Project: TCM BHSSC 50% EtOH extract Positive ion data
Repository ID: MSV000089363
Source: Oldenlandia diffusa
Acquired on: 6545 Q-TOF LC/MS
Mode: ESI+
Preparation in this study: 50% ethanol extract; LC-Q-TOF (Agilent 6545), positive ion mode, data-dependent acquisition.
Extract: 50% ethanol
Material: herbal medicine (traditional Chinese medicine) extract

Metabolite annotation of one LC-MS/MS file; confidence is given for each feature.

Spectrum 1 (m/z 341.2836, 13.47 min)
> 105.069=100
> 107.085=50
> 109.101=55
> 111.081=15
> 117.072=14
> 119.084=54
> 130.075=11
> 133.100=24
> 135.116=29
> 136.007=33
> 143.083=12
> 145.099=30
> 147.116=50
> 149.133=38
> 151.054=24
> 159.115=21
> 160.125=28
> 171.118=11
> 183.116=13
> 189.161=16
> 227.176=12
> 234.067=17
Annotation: Composition C24H37O+; not identified further. Estimated probability 0.93.
Fragment ions: 183.116: C14H15+ (C10H22O lost) | 160.125: C12H16+• | 149.133: C11H17+ (C13H20O lost) | 147.116: C11H15+ (C13H22O lost) | 145.099: C11H13+ (C13H24O lost) | 135.116: C10H15+ | 119.084: C9H11+ | 111.081: C7H11O+ | 109.101: C8H13+ | 107.085: C8H11+ | 105.069: C8H9+

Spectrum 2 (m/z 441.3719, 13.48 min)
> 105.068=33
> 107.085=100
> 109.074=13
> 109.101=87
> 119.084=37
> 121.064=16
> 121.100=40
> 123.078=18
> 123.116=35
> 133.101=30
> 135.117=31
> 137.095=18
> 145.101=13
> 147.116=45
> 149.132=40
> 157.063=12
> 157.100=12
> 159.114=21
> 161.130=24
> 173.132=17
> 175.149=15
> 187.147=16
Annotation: Composition C30H49O2+; not identified further. Estimated probability 1.00.
Fragment ions: 187.147: C14H19+ | 173.132: C13H17+ | 157.100: C12H13+ | 149.132: C11H17+ | 147.116: C11H15+ | 145.101: C11H13+ | 137.095: C9H13O+ | 135.117: C10H15+ | 123.116: C9H15+ | 121.064: C8H9O+ | 119.084: C9H11+ | 109.101: C8H13+ | 107.085: C8H11+ | 105.068: C8H9+

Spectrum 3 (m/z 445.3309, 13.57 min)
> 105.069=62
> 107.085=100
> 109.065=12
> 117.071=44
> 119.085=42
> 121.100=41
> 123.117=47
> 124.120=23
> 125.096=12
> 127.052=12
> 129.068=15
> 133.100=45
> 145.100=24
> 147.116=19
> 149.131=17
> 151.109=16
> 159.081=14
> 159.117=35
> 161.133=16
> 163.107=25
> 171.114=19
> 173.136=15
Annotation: Composition C28H45O4+; not identified further. Estimated probability 0.92.
Fragment ions: 161.133: C12H17+ | 159.117: C12H15+ | 149.131: C11H17+ | 147.116: C11H15+ | 145.100: C11H13+ | 125.096: C8H13O+ | 123.117: C9H15+ | 119.085: C9H11+ | 109.065: C7H9O+ | 107.085: C8H11+ | 105.069: C8H9+
